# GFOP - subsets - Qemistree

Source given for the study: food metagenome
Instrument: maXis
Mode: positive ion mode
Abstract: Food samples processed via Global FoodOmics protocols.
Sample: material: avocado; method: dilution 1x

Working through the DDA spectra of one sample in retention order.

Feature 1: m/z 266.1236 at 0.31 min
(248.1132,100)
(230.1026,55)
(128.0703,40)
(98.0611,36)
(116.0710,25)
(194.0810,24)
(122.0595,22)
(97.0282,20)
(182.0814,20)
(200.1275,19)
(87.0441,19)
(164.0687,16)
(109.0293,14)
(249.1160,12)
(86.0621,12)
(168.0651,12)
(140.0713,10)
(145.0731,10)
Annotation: Ion C10H20NO7+, likely [M+H]+ of C10H19NO7; structure open. Class: Carboxylic acids and derivatives.
Fragment ions: 87.0441 C4H7O2+ | 97.0282 C5H5O2+ | 98.0611 C5H8NO+ | 109.0293 C6H5O2+ | 116.0710 C5H10NO2+ | 122.0595 C7H8NO+ | 128.0703 C6H10NO2+ | 140.0713 C7H10NO2+ | 168.0651 C8H10NO3+ | 182.0814 C9H12NO3+ | 194.0810 C10H12NO3+ | 230.1026 C10H16NO5+ | 248.1132 C10H18NO6+
Ranked candidates for C10H19NO7 [M+H]+: 30% 1-[(3-carboxypropyl)amino]-1-deoxy-fructofuranose, O=C(O)CCCNCC1(O)OC(CO)C(O)C1O | 9% O=C(O)CCCNCC1(O)OCC(O)C(O)C1O | 6% O=C(O)CCCNC1C(O)OC(CO)C(O)C1O | 4% O=C(O)CCCNCC(=O)C(O)C(O)C(O)CO | 3% O=C(O)CCCNCC1OC(O)(CO)C(O)C1O | 48% something else

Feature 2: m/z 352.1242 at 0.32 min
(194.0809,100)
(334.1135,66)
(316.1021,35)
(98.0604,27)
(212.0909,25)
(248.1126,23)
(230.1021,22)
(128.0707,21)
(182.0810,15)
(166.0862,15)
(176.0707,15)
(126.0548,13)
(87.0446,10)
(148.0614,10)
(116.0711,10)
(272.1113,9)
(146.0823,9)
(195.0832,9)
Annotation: Ion formula probably C13H22NO10+.
Fragment ions: 87.0446 C4H7O2+ | 98.0604 C5H8NO+ | 116.0711 C5H10NO2+ | 126.0548 C6H8NO2+ | 128.0707 C6H10NO2+ | 146.0823 C6H12NO3+ | 148.0614 C5H10NO4+ | 166.0862 C9H12NO2+ | 176.0707 C10H10NO2+ | 182.0810 C9H12NO3+ | 194.0809 C10H12NO3+ | 230.1021 C10H16NO5+ | 248.1126 C10H18NO6+ | 316.1021 C13H18NO8+ | 334.1135 C13H20NO9+

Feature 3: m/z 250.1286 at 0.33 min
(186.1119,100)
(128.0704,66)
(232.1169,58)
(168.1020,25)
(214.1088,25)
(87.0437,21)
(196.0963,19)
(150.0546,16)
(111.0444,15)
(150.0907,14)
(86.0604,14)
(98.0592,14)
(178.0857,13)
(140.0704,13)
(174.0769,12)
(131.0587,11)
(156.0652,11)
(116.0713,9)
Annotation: Ion C10H20NO6+, likely [M+H]+ of C10H19NO6; structure open.
Fragment ions: 86.0604 C4H8NO+ | 87.0437 C4H7O2+ | 111.0444 C6H7O2+ | 116.0713 C5H10NO2+ | 128.0704 C6H10NO2+ | 140.0704 C7H10NO2+ | 150.0546 C8H8NO2+ | 150.0907 C9H12NO+ | 156.0652 C7H10NO3+ | 168.1020 C9H14NO2+ | 174.0769 C7H12NO4+ | 178.0857 C10H12NO2+ | 186.1119 C9H16NO3+ | 196.0963 C10H14NO3+

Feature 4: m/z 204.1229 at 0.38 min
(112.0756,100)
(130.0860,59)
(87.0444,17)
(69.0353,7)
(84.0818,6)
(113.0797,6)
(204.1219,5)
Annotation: Ion formula C9H18NO4+; adduct and structure open.
Fragment ions: 84.0818 C5H10N+ | 87.0444 C4H7O2+ | 112.0756 C6H10NO+ | 130.0860 C6H12NO2+ | 204.1219 C9H18NO4+ (precursor)

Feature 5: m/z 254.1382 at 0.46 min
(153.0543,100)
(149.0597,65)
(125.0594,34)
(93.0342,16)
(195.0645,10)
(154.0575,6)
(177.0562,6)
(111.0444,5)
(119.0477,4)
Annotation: Ion formula C13H20NO4+; adduct and structure open.
Fragment ions: 93.0342 C6H5O+ | 111.0444 C6H7O2+ | 125.0594 C7H9O2+ | 149.0597 C9H9O2+ | 153.0543 C8H9O3+ | 195.0645 C10H11O4+

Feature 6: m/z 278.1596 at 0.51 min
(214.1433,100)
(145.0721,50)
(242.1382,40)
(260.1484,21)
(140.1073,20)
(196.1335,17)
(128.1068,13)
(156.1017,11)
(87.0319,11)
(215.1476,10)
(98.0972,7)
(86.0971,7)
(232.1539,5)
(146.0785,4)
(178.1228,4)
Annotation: Ion C12H24NO6+, likely [M+H]+ of C12H23NO6; structure open.
Fragment ions: 86.0971 C5H12N+ | 98.0972 C6H12N+ | 128.1068 C7H14NO+ | 140.1073 C8H14NO+ | 156.1017 C8H14NO2+ | 178.1228 C11H16NO+ | 196.1335 C11H18NO2+ | 214.1433 C11H20NO3+ | 232.1539 C11H22NO4+ | 242.1382 C12H20NO4+

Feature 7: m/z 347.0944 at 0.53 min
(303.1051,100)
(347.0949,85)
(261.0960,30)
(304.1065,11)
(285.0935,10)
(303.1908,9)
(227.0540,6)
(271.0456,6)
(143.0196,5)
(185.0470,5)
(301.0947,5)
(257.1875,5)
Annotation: Ion C12H20NaO10+, likely [M+Na]+ of C12H20O10; structure open.
Fragment ions: 143.0196 C2H7O7+ | 303.1051 C11H20NaO8+ | 347.0949 C12H20NaO10+ (precursor)

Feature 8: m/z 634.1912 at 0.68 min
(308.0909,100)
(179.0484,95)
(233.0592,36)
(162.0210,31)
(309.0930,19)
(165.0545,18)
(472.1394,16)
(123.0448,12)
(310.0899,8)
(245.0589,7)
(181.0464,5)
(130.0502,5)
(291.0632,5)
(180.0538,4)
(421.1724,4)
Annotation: Ion C25H36N3O14S+, likely [M+H]+ of C25H35N3O14S; structure open. Class: Carboxylic acids and derivatives.
Fragment ions: 123.0448 C7H7O2+ | 130.0502 C5H8NO3+ | 165.0545 C9H9O3+ | 179.0484 C5H11N2O3S+ | 181.0464 C4H9N2O6+ | 245.0589 C9H13N2O4S+ | 308.0909 C10H18N3O6S+ | 310.0899 C18H16NO2S+ | 421.1724 C18H29O11+ | 472.1394 C19H26N3O9S+

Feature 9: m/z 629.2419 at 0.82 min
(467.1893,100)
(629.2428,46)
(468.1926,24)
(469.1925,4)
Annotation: Ion C27H42NaO15+, likely [M+Na]+ of C27H42O15; structure open.
Fragment ions: 467.1893 C21H32NaO10+ | 629.2428 C27H42NaO15+ (precursor)

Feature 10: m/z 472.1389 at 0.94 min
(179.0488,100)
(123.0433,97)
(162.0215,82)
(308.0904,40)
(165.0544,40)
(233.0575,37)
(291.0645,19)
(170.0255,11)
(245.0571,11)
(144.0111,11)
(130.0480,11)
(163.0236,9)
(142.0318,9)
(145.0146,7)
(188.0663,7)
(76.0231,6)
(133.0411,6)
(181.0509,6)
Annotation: Ion C19H26N3O9S+, likely [M+H]+ of C19H25N3O9S; structure open. Class: Carboxylic acids and derivatives.
Fragment ions: 123.0433 C7H7O2+ | 142.0318 C6H8NOS+ | 144.0111 C5H6NO2S+ | 165.0544 C9H9O3+ | 188.0663 C6H10N3O4+ | 308.0904 C10H18N3O6S+

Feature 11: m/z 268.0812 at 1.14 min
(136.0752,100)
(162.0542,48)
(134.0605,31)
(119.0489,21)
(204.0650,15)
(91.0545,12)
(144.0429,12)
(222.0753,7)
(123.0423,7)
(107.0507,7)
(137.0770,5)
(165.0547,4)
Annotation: Ion C12H14NO6+, likely [M+H]+ of C12H13NO6; structure open. Class: Carboxylic acids and derivatives.
Fragment ions: 91.0545 C7H7+ | 119.0489 C8H7O+ | 134.0605 C8H8NO+ | 136.0752 C8H10NO+ | 162.0542 C9H8NO2+ | 165.0547 C9H9O3+ | 204.0650 C11H10NO3+
Ranked candidates for C12H13NO6 [M+H]+: 16% O=C(O)CC(=O)NC(Cc1ccc(O)cc1)C(=O)O (in silico) | 84% something else

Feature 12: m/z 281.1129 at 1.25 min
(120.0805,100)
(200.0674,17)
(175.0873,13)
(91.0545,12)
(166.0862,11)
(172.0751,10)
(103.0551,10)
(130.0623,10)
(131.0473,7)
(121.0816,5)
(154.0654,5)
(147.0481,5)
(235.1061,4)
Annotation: Asp-Phe, NC(CC(=O)O)C(=O)NC(Cc1ccccc1)C(=O)O or a close isomer (C13H16N2O5, [M+H]+). Class: Carboxylic acids and derivatives.
Fragment ions: 91.0545 C7H7+ | 103.0551 C8H7+ | 120.0805 C8H10N+ | 154.0654 C11H8N+ | 166.0862 C9H12NO2+ | 172.0751 C11H10NO+ | 175.0873 C10H11N2O+ | 200.0674 C9H12O5+•
Ranked candidates for C13H16N2O5 [M+H]+: 98% Asp-Phe, NC(CC(=O)O)C(=O)NC(Cc1ccccc1)C(=O)O | 2% something else

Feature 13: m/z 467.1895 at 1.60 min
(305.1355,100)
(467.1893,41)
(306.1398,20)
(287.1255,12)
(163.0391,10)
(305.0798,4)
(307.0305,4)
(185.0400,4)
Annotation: Ion C21H32NaO10+, likely [M+Na]+ of C21H32O10; structure open.
Fragment ions: 163.0391 C9H7O3+ | 287.1255 C15H20NaO4+ | 305.1355 C15H22NaO5+ | 467.1893 C21H32NaO10+ (precursor)

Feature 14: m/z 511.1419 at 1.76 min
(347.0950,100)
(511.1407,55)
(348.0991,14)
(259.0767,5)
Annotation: Ion C21H28NaO13+, likely [M+Na]+ of C21H28O13; structure open.
Fragment ions: 259.0767 C18H11O2+ | 347.0950 C12H20NaO10+ | 511.1407 C21H28NaO13+ (precursor)

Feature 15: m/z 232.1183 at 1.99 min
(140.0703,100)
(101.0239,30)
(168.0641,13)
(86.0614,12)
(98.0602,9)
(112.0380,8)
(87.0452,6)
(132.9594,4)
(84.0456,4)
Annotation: Ion formula C10H18NO5+; adduct and structure open. This ion alone may not settle the call.
Fragment ions: 98.0602 C5H8NO+ | 101.0239 C4H5O3+ | 140.0703 C7H10NO2+

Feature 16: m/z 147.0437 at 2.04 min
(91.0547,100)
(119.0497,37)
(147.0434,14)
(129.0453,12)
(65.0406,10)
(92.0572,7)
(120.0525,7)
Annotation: Ion formula C9H7O2+; adduct and structure open.
Fragment ions: 91.0547 C7H7+ | 119.0497 C8H7O+ | 147.0434 C9H7O2+ (precursor)

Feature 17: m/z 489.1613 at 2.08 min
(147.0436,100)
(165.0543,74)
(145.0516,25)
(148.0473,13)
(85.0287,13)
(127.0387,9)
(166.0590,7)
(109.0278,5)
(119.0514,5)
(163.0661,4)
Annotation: Ion formula C21H29O13+; adduct and structure open.
Fragment ions: 85.0287 C4H5O2+ | 109.0278 C6H5O2+ | 127.0387 C6H7O3+ | 147.0436 C9H7O2+ | 165.0543 C9H9O3+

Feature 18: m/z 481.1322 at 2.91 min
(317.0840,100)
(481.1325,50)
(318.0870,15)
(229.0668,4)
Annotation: Ion C20H26NaO12+, likely [M+Na]+ of C20H26O12; structure open.
Fragment ions: 317.0840 C11H18NaO9+ | 481.1325 C20H26NaO12+ (precursor)

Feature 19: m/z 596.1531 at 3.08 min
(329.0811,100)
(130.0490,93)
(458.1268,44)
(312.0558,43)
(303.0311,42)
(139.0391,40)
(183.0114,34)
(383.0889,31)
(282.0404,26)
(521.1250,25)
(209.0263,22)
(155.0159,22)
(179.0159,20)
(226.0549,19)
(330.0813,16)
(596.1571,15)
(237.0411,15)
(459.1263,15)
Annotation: Ion C25H30N3O12S+, likely [M+H]+ of C25H29N3O12S; structure open. Class: Carboxylic acids and derivatives.
Fragment ions: 139.0391 C7H7O3+ | 155.0159 C7H7O2S+ | 179.0159 C9H7O2S+ | 183.0114 C8H7O3S+ | 303.0311 C6H11N2O12+ | 329.0811 C13H17N2O6S+ | 330.0813 C13H16NO9+ | 383.0889 C19H15N2O7+ | 458.1268 C23H24NO7S+ | 459.1263 C18H23N2O12+ | 521.1250 C23H25N2O10S+ | 596.1571 C25H30N3O12S+ (precursor)
Ranked candidates for C25H29N3O12S [M+H]+: 8% NC(CCC(=O)NC(CSc1cc(C2Oc3cc(O)cc(O)c3CC2O)cc(O)c1O)C(=O)NCC(=O)O)C(=O)O (in silico) | 7% NC(CCC(=O)NC(CSc1c(C2Oc3cc(O)cc(O)c3CC2O)ccc(O)c1O)C(=O)NCC(=O)O)C(=O)O (in silico) | 85% something else

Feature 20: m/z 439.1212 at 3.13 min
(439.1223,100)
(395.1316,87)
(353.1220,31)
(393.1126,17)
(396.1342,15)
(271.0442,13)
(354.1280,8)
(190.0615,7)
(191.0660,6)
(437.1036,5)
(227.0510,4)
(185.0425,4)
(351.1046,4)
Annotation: Ion C18H24NaO11+, likely [M+Na]+ of C18H24O11; structure open.
Fragment ions: 185.0425 C6H10NaO5+ | 271.0442 C11H11O8+ | 351.1046 C15H20NaO8+ | 353.1220 C15H22NaO8+ | 395.1316 C17H24NaO9+ | 439.1223 C18H24NaO11+ (precursor)

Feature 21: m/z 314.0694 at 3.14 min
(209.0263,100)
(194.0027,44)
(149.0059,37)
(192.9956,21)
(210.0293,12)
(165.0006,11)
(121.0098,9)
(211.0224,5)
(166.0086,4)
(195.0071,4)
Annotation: Ion formula C13H16NO6S+; adduct and structure open.
Fragment ions: 149.0059 C8H5OS+ | 165.0006 C8H5O2S+ | 192.9956 C9H5O3S+ | 194.0027 C9H6O3S+• | 209.0263 C10H9O3S+

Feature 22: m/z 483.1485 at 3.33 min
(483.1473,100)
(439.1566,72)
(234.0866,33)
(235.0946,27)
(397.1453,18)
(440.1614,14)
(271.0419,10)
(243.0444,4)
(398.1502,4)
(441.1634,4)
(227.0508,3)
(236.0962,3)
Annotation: Ion C20H28NaO12+, likely [M+Na]+ of C20H28O12; structure open.
Fragment ions: 234.0866 C11H15NaO4+• | 235.0946 C11H16NaO4+ | 271.0419 C9H12NaO8+ | 439.1566 C19H28NaO10+ | 483.1473 C20H28NaO12+ (precursor)
Ranked candidates for C20H28O12 [M+Na]+: 15% COc1cc(CCCO)cc(OC)c1OC1OC(COC(=O)CC(=O)O)C(O)C(O)C1O (in silico) | 85% something else

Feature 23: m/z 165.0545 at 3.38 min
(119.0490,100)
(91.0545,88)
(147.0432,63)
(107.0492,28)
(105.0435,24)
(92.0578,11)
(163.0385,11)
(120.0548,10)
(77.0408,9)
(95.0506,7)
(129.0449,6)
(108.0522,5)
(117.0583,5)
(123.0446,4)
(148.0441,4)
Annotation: Ion formula C9H9O3+; adduct and structure open. Class: Cinnamic acids and derivatives.
Fragment ions: 91.0545 C7H7+ | 107.0492 C7H7O+ | 119.0490 C8H7O+ | 123.0446 C7H7O2+

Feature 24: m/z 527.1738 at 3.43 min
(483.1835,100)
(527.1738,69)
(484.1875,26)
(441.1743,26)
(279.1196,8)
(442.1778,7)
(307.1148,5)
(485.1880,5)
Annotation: Ion C22H32NaO13+, likely [M+Na]+ of C22H32O13; structure open.
Fragment ions: 279.1196 C13H20NaO5+ | 307.1148 C14H20NaO6+ | 441.1743 C19H30NaO10+ | 483.1835 C21H32NaO11+ | 527.1738 C22H32NaO13+ (precursor)

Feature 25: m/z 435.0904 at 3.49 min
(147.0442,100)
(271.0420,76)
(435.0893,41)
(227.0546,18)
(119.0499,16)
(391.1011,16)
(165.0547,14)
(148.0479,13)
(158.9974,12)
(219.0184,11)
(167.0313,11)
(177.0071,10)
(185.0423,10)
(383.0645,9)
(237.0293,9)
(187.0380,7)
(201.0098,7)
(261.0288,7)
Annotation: Ion C18H20NaO11+, likely [M+Na]+ of C18H20O11; structure open.
Fragment ions: 119.0499 C8H7O+ | 147.0442 C9H7O2+ | 165.0547 C9H9O3+ | 167.0313 C6H8NaO4+ | 185.0423 C6H10NaO5+ | 227.0546 C10H11O6+ | 271.0420 C9H12NaO8+ | 391.1011 C17H20NaO9+ | 435.0893 C18H20NaO11+ (precursor)

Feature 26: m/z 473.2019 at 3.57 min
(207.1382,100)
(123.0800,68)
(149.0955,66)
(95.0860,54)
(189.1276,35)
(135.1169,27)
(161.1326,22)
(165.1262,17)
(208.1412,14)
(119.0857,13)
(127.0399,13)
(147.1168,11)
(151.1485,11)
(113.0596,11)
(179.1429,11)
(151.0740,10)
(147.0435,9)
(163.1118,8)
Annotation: Ion formula C22H33O11+; adduct and structure open.
Fragment ions: 95.0860 C7H11+ | 113.0596 C6H9O2+ | 119.0857 C9H11+ | 123.0800 C8H11O+ | 127.0399 C6H7O3+ | 147.0435 C9H7O2+ | 147.1168 C11H15+ | 149.0955 C10H13O+ | 151.1485 C11H19+ | 161.1326 C12H17+ | 163.1118 C11H15O+ | 179.1429 C12H19O+ | 189.1276 C13H17O+ | 207.1382 C13H19O2+

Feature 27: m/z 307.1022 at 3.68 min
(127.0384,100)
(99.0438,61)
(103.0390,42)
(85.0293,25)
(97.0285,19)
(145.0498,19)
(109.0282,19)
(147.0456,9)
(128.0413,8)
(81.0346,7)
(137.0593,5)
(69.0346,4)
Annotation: Ion formula C12H19O9+; adduct and structure open.
Fragment ions: 69.0346 C4H5O+ | 81.0346 C5H5O+ | 85.0293 C4H5O2+ | 97.0285 C5H5O2+ | 99.0438 C5H7O2+ | 103.0390 C4H7O3+ | 109.0282 C6H5O2+ | 127.0384 C6H7O3+ | 137.0593 C8H9O2+ | 145.0498 C6H9O4+
Ranked candidates: 30% CC(O)(CC(=O)O)CC(=O)OCC1OC(O)C(O)C(O)C1O as [M+H-H2O]+ | 4% OCC1=CC(O)C(O)C(OC2C(CO)OC(O)C(O)C2O)O1 as [M+H-H2O]+ | 4% CC(=O)OCC1OC(OC2COC(=O)C2)C(O)C(O)C1O as [M+H]+ (in silico) | 62% something else

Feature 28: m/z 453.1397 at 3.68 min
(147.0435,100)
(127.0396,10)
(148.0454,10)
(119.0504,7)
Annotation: Ion formula C21H25O11+; adduct and structure open.
Fragment ions: 127.0396 C6H7O3+ | 147.0435 C9H7O2+

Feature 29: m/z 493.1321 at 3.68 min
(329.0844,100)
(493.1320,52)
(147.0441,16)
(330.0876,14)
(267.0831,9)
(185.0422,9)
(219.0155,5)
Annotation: Ion C21H26NaO12+, likely [M+Na]+ of C21H26O12; structure open.
Fragment ions: 147.0441 C9H7O2+ | 185.0422 C6H10NaO5+ | 329.0844 C12H18NaO9+ | 493.1320 C21H26NaO12+ (precursor)
Ranked candidates for C21H26O12 [M+Na]+: 7% CC(O)(CC(=O)O)CC(=O)OCC1OC(OC(=O)C=Cc2ccc(O)cc2)C(O)C(O)C1O (in silico) | 4% CC(O)(CC(=O)O)CC(=O)OCC1OC(Oc2ccc(C=CC(=O)O)cc2)C(O)C(O)C1O (in silico) | 89% something else
